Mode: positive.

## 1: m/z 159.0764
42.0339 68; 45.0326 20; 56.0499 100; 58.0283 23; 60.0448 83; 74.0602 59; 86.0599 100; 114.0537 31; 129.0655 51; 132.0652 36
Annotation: Likely formula C6H10N2O3 ([M+H]+, ion C6H11N2O3+). tR 62.0 min.
Assigned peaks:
m/z 132.0652 C5H10NO3+ loss of HCN
m/z 129.0655 C5H9N2O2+ loss of CH2O
m/z 86.0599 C4H8NO+ loss of C2H3NO2
m/z 74.0602 C3H8NO+ loss of C3H3NO2
m/z 60.0448 C2H6NO+ loss of C4H5NO2
m/z 58.0283 C2H4NO+
m/z 56.0499 C3H6N+
m/z 45.0326 C2H5O+
m/z 42.0339 C2H4N+

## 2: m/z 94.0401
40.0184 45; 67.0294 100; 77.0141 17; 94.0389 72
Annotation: Likely formula C4H3N3 ([M+H]+, ion C4H4N3+). tR 57.5 min.
Assigned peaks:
m/z 94.0389 C4H4N3+ precursor
m/z 77.0141 C4HN2+ loss of NH3
m/z 67.0294 C3H3N2+ loss of HCN
m/z 40.0184 C2H2N+ loss of C2H2N2
Candidates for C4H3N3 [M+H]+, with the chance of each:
2-(aminomethylidene)propanedinitrile, N#CC(C#N)=CN: 0.25
2-cyanoethanimidoyl cyanide, N#CCC(=N)C#N: 0.09
2-(cyanomethylideneamino)acetonitrile, N#CC=NCC#N: 0.09
none of these: 0.57

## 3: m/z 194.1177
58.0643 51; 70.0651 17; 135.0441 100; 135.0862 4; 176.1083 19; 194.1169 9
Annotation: Likely formula C11H15NO2 ([M+H]+, ion C11H16NO2+). tR 60.8 min.
Assigned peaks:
m/z 194.1169 C11H16NO2+ precursor
m/z 135.0441 C8H7O2+ loss of C3H9N
m/z 70.0651 C4H8N+
m/z 58.0643 C3H8N+
Candidates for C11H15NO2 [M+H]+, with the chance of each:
1,3-Benzodioxolylbutanamine, CCC(N)Cc1ccc2c(c1)OCO2: 0.12
3-[[ethyl(methyl)amino]methyl]benzoic acid, CCN(C)Cc1cccc(C(=O)O)c1: 0.03
none of these: 0.85

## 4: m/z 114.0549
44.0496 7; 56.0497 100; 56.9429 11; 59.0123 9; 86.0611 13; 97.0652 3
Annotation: Ion formula C5H8NO2+; adduct and structure open. Possibly formed in the source. tR 58.8 min.
Assigned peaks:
m/z 59.0123 C2H3O2+ loss of C3H5N
m/z 56.0497 C3H6N+ loss of C2H2O2
m/z 44.0496 C2H6N+ loss of C3H2O2

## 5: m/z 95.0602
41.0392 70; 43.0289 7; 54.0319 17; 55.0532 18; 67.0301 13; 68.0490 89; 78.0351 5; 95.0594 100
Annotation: Likely formula C5H6N2 ([M+H]+, ion C5H7N2+). tR 39.1 min.
Assigned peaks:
m/z 95.0594 C5H7N2+ precursor
m/z 68.0490 C4H6N+ loss of HCN
m/z 55.0532 C4H7+ loss of CN2
m/z 41.0392 C3H5+ loss of C2H2N2

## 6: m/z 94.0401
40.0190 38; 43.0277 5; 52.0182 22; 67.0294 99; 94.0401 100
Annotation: Likely formula C4H3N3 ([M+H]+, ion C4H4N3+). tR 55.7 min.
Assigned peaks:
m/z 94.0401 C4H4N3+ precursor
m/z 67.0294 C3H3N2+ loss of HCN
m/z 52.0182 C3H2N+ loss of CH2N2
m/z 40.0190 C2H2N+ loss of C2H2N2
Candidates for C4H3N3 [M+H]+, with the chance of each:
1H-imidazole-5-carbonitrile, N#Cc1cnc[nH]1: 0.08
2-(aminomethylidene)propanedinitrile, N#CC(C#N)=CN: 0.07
none of these: 0.85

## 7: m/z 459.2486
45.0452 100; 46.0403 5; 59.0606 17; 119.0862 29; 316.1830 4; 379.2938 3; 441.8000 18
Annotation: No confident match or formula. tR 61.2 min.

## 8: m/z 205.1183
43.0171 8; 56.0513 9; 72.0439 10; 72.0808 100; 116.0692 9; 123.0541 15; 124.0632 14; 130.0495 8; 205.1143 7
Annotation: Likely formula C8H16N2O4 ([M+H]+, ion C8H17N2O4+). Class: Carboxylic acids and derivatives. tR 41.4 min.
Assigned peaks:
m/z 130.0495 C5H8NO3+ loss of C3H9NO
m/z 124.0632 C6H8N2O+•
m/z 123.0541 C6H7N2O+ loss of C2H10O3
m/z 72.0808 C4H10N+
m/z 72.0439 C3H6NO+
m/z 43.0171 C2H3O+

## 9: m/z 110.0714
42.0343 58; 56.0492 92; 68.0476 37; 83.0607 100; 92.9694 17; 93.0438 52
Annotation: Likely formula C5H7N3 ([M+H]+, ion C5H8N3+). tR 42.7 min.
Assigned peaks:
m/z 93.0438 C5H5N2+ loss of NH3
m/z 83.0607 C4H7N2+ loss of HCN
m/z 56.0492 C3H6N+ loss of C2H2N2
m/z 42.0343 C2H4N+ loss of C3H4N2
Candidates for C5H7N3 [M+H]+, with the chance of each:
2-(1H-imidazol-5-yl)ethenamine, NC=Cc1cnc[nH]1: 0.07
3,4-diaminopyridine, N=c1cc[nH]cc1N: 0.06
5-ethenyl-1H-imidazol-4-amine, C=Cc1[nH]cnc1N: 0.03
none of these: 0.84

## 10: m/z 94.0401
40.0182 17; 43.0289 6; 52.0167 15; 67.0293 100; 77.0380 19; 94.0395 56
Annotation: Likely formula C4H3N3 ([M+H]+, ion C4H4N3+). tR 53.1 min.
Assigned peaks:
m/z 94.0395 C4H4N3+ precursor
m/z 67.0293 C3H3N2+ loss of HCN
m/z 40.0182 C2H2N+ loss of C2H2N2
Candidates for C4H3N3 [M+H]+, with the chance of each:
1H-imidazole-5-carbonitrile, N#Cc1cnc[nH]1: 0.08
2-(aminomethylidene)propanedinitrile, N#CC(C#N)=CN: 0.07
none of these: 0.85

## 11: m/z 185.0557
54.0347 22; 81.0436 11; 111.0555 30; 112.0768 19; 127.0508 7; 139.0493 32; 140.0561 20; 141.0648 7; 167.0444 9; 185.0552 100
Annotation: Likely formula C7H8N2O4 ([M+H]+, ion C7H9N2O4+). tR 40.8 min.
Assigned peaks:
m/z 185.0552 C7H9N2O4+ precursor
m/z 167.0444 C7H7N2O3+ loss of H2O
m/z 141.0648 C6H9N2O2+ loss of CO2
m/z 139.0493 C6H7N2O2+ loss of CH2O2
m/z 127.0508 C5H7N2O2+ loss of C2H2O2
m/z 111.0555 C5H7N2O+ loss of C2H2O3
m/z 81.0436 C4H5N2+
m/z 54.0347 C3H4N+

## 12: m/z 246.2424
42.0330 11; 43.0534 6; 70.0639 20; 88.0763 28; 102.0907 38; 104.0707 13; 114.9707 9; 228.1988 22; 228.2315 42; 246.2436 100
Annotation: Ion formula C14H32NO2+; adduct and structure open. Class: Fatty Acyls. tR 39.9 min.
Assigned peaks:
m/z 246.2436 C14H32NO2+ precursor
m/z 228.2315 C14H30NO+ loss of H2O
m/z 43.0534 C3H7+

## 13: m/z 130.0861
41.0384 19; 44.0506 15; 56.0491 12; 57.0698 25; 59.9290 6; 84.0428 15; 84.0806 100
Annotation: Likely formula C6H11NO2 ([M+H]+, ion C6H12NO2+). Class: Carboxylic acids and derivatives. tR 41.6 min.
Assigned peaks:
m/z 84.0806 C5H10N+ loss of CH2O2
m/z 57.0698 C4H9+ loss of C2H3NO2
m/z 56.0491 C3H6N+ loss of C3H6O2
m/z 41.0384 C3H5+ loss of C3H7NO2
Candidates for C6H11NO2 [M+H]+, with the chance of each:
Pipecolic acid, O=C(O)C1CCCCN1: 0.38
none of these: 0.62

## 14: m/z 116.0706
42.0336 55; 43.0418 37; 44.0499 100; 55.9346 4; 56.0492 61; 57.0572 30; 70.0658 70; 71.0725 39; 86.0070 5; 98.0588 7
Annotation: Ion formula C5H10NO2+; adduct and structure open. tR 62.0 min.
Assigned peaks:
m/z 70.0658 C4H8N+ loss of CH2O2
m/z 56.0492 C3H6N+ loss of C2H4O2
m/z 44.0499 C2H6N+ loss of C3H4O2
m/z 42.0336 C2H4N+ loss of C3H6O2

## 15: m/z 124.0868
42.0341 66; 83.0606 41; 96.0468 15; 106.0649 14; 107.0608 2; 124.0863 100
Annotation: Ion formula C6H10N3+; adduct and structure open. tR 59.5 min.
Assigned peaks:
m/z 124.0863 C6H10N3+ precursor
m/z 83.0606 C4H7N2+ loss of C2H3N
m/z 42.0341 C2H4N+ loss of C4H6N2

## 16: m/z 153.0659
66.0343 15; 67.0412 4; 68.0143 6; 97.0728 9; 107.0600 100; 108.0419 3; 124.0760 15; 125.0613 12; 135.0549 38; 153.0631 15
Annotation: Likely formula C7H8N2O2 ([M+H]+, ion C7H9N2O2+). Class: Azoles. tR 41.9 min.
Assigned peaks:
m/z 135.0549 C7H7N2O+ loss of H2O
m/z 107.0600 C6H7N2+ loss of CH2O2
m/z 66.0343 C4H4N+ loss of C3H5NO2
Candidates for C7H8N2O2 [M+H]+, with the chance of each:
3-(1-methylimidazol-4-yl)prop-2-enoic acid, Cn1cnc(C=CC(=O)O)c1: 0.12
3-(2-methyl-1H-imidazol-5-yl)prop-2-enoic acid, Cc1ncc(C=CC(=O)O)[nH]1: 0.05
none of these: 0.83

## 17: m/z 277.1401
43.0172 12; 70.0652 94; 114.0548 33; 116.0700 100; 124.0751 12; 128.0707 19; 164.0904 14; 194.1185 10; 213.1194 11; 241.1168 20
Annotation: Ion formula C11H21N2O6+; adduct and structure open. Class: Carboxylic acids and derivatives. tR 60.3 min.
Assigned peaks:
m/z 128.0707 C6H10NO2+
m/z 124.0751 C7H10NO+
m/z 116.0700 C5H10NO2+
m/z 114.0548 C5H8NO2+
m/z 70.0652 C4H8N+
m/z 43.0172 C2H3O+
Candidates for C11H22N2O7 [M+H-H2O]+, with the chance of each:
NC(CCCNCC(=O)C(O)C(O)C(O)CO)C(=O)O (in silico): 0.13
NC(CCCNCC1(O)OCC(O)C(O)C1O)C(=O)O: 0.09
NC(CCCNCC1(O)OC(CO)C(O)C1O)C(=O)O (in silico): 0.04
NCCCC(NCC(=O)C(O)C(O)C(O)CO)C(=O)O: 0.04
none of these: 0.70

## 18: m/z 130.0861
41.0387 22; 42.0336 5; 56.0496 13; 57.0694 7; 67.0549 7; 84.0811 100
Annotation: Likely formula C6H11NO2 ([M+H]+, ion C6H12NO2+). Class: Carboxylic acids and derivatives. tR 48.2 min.
Assigned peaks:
m/z 84.0811 C5H10N+ loss of CH2O2
m/z 67.0549 C5H7+ loss of CH5NO2
m/z 57.0694 C4H9+ loss of C2H3NO2
m/z 56.0496 C3H6N+ loss of C3H6O2
m/z 42.0336 C2H4N+ loss of C4H8O2
m/z 41.0387 C3H5+ loss of C3H7NO2
Candidates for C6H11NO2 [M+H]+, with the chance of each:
Pipecolic acid, O=C(O)C1CCCCN1: 0.22
2-iminohexanoic acid, CCCCC(=N)C(=O)O: 0.04
2-imino-3-methylpentanoic acid, CCC(C)C(=N)C(=O)O: 0.04
none of these: 0.70

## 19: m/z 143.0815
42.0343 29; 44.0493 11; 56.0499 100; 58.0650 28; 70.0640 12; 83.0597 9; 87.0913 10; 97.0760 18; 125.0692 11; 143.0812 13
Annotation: Ion formula C6H11N2O2+; adduct and structure open. tR 60.2 min.
Assigned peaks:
m/z 143.0812 C6H11N2O2+ precursor
m/z 97.0760 C5H9N2+ loss of CH2O2
m/z 87.0913 C4H11N2+ loss of C2O2
m/z 83.0597 C4H7N2+ loss of C2H4O2
m/z 58.0650 C3H8N+ loss of C3H3NO2
m/z 56.0499 C3H6N+ loss of C3H5NO2
m/z 44.0493 C2H6N+ loss of C4H5NO2
m/z 42.0343 C2H4N+

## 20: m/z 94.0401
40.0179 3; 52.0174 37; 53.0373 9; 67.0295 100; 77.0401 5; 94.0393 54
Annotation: Likely formula C4H3N3 ([M+H]+, ion C4H4N3+). tR 56.4 min.
Assigned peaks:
m/z 94.0393 C4H4N3+ precursor
m/z 67.0295 C3H3N2+ loss of HCN
m/z 52.0174 C3H2N+ loss of CH2N2
Candidates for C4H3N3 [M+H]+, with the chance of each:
1H-imidazole-5-carbonitrile, N#Cc1cnc[nH]1: 0.08
2-(aminomethylidene)propanedinitrile, N#CC(C#N)=CN: 0.07
none of these: 0.85

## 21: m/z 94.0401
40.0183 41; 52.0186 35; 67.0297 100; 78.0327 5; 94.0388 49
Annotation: Likely formula C4H3N3 ([M+H]+, ion C4H4N3+). tR 55.7 min.
Assigned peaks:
m/z 94.0388 C4H4N3+ precursor
m/z 67.0297 C3H3N2+ loss of HCN
m/z 52.0186 C3H2N+ loss of CH2N2
m/z 40.0183 C2H2N+ loss of C2H2N2
Candidates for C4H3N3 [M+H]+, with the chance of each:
1H-imidazole-5-carbonitrile, N#Cc1cnc[nH]1: 0.08
2-(aminomethylidene)propanedinitrile, N#CC(C#N)=CN: 0.07
none of these: 0.85

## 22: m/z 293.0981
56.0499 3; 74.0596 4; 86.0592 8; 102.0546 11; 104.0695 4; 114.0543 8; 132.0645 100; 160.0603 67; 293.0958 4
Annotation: Putatively EDTA (C10H16N2O8, [M+H]+): O=C(O)CN(CCN(CC(=O)O)CC(=O)O)CC(=O)O. Class: Organic acids and derivatives / Carboxylic acids and derivatives. tR 42.4 min.
Assigned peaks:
m/z 293.0958 C10H17N2O8+ precursor
m/z 160.0603 C6H10NO4+ (*CCN(CC(=O)O)CC(=O)O)
m/z 132.0645 C5H10NO3+
m/z 114.0543 C5H8NO2+
m/z 104.0695 C4H10NO2+
m/z 102.0546 C4H8NO2+
m/z 86.0592 C4H8NO+
m/z 74.0596 C3H8NO+
m/z 56.0499 C3H6N+

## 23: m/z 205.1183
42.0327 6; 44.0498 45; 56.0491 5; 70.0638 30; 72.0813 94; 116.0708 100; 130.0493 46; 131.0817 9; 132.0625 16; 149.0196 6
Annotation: Likely formula C8H16N2O4 ([M+H]+, ion C8H17N2O4+). Class: Carboxylic acids and derivatives. tR 60.4 min.
Assigned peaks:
m/z 131.0817 C5H11N2O2+ loss of C3H6O2
m/z 130.0493 C5H8NO3+ loss of C3H9NO
m/z 116.0708 C5H10NO2+ loss of C3H7NO2
m/z 72.0813 C4H10N+
m/z 56.0491 C3H6N+
m/z 44.0498 C2H6N+

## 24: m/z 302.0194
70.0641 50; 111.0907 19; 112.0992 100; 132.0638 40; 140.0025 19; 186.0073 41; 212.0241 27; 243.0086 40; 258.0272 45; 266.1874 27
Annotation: Unknown. tR 60.5 min.

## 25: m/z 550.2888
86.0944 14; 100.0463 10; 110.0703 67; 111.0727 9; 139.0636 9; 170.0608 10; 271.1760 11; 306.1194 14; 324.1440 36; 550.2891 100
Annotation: Unknown. tR 42.5 min.

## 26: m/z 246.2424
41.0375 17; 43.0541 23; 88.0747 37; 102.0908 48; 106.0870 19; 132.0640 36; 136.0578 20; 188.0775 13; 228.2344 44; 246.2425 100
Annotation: Ion formula C14H32NO2+; adduct and structure open. tR 40.7 min.
Assigned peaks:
m/z 246.2425 C14H32NO2+ precursor
m/z 106.0870 C4H12NO2+
m/z 102.0908 C5H12NO+
m/z 88.0747 C4H10NO+
m/z 43.0541 C3H7+
m/z 41.0375 C3H5+
Candidates, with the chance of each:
Myristic acid, CCCCCCCCCCCCCC(=O)O as [M+NH4]+: 0.30
2-[decyl(2-hydroxyethyl)amino]ethanol, CCCCCCCCCCN(CCO)CCO as [M+H]+: 0.30
none of these: 0.40

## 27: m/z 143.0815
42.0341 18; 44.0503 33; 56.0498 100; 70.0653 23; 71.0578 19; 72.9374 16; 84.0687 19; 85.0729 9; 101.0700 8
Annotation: Likely formula C6H10N2O2 ([M+H]+, ion C6H11N2O2+). tR 39.0 min.
Assigned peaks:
m/z 101.0700 C4H9N2O+ loss of C2H2O
m/z 70.0653 C4H8N+ loss of C2H3NO2
m/z 56.0498 C3H6N+ loss of C3H5NO2
m/z 44.0503 C2H6N+ loss of C4H5NO2
m/z 42.0341 C2H4N+
Candidates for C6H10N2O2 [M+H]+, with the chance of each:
1,5,6,7,8,8a-hexahydro-[1,3]oxazolo[3,4-a]pyrazin-3-one, O=C1OCC2CNCCN12: 0.14
2-(3-methyl-2H-imidazol-1-yl)acetic acid, CN1C=CN(CC(=O)O)C1: 0.05
none of these: 0.81

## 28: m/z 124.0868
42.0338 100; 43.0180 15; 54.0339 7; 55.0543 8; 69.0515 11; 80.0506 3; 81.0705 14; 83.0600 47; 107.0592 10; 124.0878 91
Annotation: Ion formula C6H10N3+; adduct and structure open. tR 59.5 min.
Assigned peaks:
m/z 124.0878 C6H10N3+ precursor
m/z 107.0592 C6H7N2+ loss of NH3
m/z 83.0600 C4H7N2+ loss of C2H3N
m/z 55.0543 C4H7+ loss of C2H3N3
m/z 54.0339 C3H4N+ loss of C3H6N2
m/z 42.0338 C2H4N+ loss of C4H6N2

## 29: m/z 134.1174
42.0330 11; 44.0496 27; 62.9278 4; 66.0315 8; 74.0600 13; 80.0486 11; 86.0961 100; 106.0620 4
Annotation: Likely formula C6H15NO2 ([M+H]+, ion C6H16NO2+). tR 49.9 min.
Assigned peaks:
m/z 86.0961 C5H12N+ loss of CH4O2
m/z 74.0600 C3H8NO+ loss of C3H8O
m/z 44.0496 C2H6N+ loss of C4H10O2
m/z 42.0330 C2H4N+ loss of C4H12O2

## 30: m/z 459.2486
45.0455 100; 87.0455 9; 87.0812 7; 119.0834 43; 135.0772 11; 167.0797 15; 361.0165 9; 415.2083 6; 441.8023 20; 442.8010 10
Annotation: Unassigned. tR 58.8 min.

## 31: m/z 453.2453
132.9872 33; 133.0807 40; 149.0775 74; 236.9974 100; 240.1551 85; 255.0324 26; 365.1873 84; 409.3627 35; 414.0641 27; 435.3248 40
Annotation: Unknown. tR 39.2 min.

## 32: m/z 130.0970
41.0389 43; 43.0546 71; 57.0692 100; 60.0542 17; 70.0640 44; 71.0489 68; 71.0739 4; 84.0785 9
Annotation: Likely formula C5H11N3O ([M+H]+, ion C5H12N3O+). tR 45.6 min.
Assigned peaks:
m/z 71.0489 C4H7O+ loss of CH5N3
m/z 70.0640 C4H8N+ loss of CH4N2O
m/z 57.0692 C4H9+ loss of CH3N3O
m/z 43.0546 C3H7+ loss of C2H5N3O
m/z 41.0389 C3H5+ loss of C2H7N3O
Candidates, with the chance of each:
4-guanidinobutanal, N=C(N)NCCCC=O as [M+H]+: 0.34
1-(diaminomethylidene)pyrrolidin-1-ium-2-ol, NC(N)=[N+]1CCCC1O as [M+H]+: 0.11
none of these: 0.55

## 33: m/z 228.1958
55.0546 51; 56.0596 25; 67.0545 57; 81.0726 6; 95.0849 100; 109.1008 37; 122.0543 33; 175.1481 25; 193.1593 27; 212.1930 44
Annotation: Ion formula C13H26NO2+; adduct and structure open. tR 58.5 min.
Assigned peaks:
m/z 193.1593 C13H21O+ loss of H2O + NH3
m/z 175.1481 C13H19+ loss of 2 H2O + NH3
m/z 109.1008 C8H13+
m/z 95.0849 C7H11+
m/z 67.0545 C5H7+
m/z 55.0546 C4H7+

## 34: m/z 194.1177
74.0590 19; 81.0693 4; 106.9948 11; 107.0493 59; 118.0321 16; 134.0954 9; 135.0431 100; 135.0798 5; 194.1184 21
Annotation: Likely formula C11H15NO2 ([M+H]+, ion C11H16NO2+). tR 56.5 min.
Assigned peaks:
m/z 194.1184 C11H16NO2+ precursor
m/z 135.0798 C9H11O+ loss of C2H5NO
m/z 135.0431 C8H7O2+ loss of C3H9N
m/z 134.0954 C9H12N+ loss of C2H4O2
m/z 107.0493 C7H7O+ loss of C4H9NO
m/z 81.0693 C6H9+
m/z 74.0590 C3H8NO+

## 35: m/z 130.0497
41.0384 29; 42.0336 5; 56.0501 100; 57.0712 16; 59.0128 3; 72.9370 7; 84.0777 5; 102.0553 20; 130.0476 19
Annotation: Ion formula C5H8NO3+; adduct and structure open. Class: Carboxylic acids and derivatives. tR 59.1 min.
Assigned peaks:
m/z 102.0553 C4H8NO2+ loss of CO
m/z 56.0501 C3H6N+ loss of C2H2O3
m/z 42.0336 C2H4N+ loss of C3H4O3
m/z 41.0384 C3H5+ loss of C2H3NO3
Candidates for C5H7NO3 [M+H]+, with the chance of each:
Pyroglutamic acid, O=C1CCC(C(=O)O)N1: 0.24
1-formylazetidine-2-carboxylic acid, O=CN1CCC1C(=O)O: 0.11
none of these: 0.65

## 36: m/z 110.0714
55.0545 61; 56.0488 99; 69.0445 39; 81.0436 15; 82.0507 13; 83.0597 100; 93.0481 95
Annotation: Ion formula C5H8N3+; adduct and structure open. tR 47.0 min.
Assigned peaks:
m/z 83.0597 C4H7N2+ loss of HCN
m/z 81.0436 C4H5N2+ loss of CH3N
m/z 69.0445 C3H5N2+ loss of C2H3N
m/z 56.0488 C3H6N+ loss of C2H2N2
m/z 55.0545 C4H7+ loss of CHN3

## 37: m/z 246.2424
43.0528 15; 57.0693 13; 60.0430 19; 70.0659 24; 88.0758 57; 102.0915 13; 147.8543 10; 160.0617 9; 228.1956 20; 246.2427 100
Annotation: Ion formula C14H32NO2+; adduct and structure open. tR 56.2 min.
Assigned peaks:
m/z 246.2427 C14H32NO2+ precursor
m/z 102.0915 C5H12NO+
m/z 88.0758 C4H10NO+
m/z 70.0659 C4H8N+
m/z 57.0693 C4H9+
Candidates, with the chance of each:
Myristic acid, CCCCCCCCCCCCCC(=O)O as [M+NH4]+: 0.30
2-[decyl(2-hydroxyethyl)amino]ethanol, CCCCCCCCCCN(CCO)CCO as [M+H]+: 0.30
none of these: 0.40

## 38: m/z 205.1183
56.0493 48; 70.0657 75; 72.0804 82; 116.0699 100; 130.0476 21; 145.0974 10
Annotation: Likely formula C8H16N2O4 ([M+H]+, ion C8H17N2O4+). Class: Carboxylic acids and derivatives. tR 60.4 min.
Assigned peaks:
m/z 145.0974 C6H13N2O2+ loss of C2H4O2
m/z 116.0699 C5H10NO2+ loss of C3H7NO2
m/z 72.0804 C4H10N+
m/z 70.0657 C4H8N+
m/z 56.0493 C3H6N+

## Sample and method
Organism or sample type: Homo sapiens
MS platform: 6545 Q-TOF LC/MS
Dose: 10 uL injection
Study: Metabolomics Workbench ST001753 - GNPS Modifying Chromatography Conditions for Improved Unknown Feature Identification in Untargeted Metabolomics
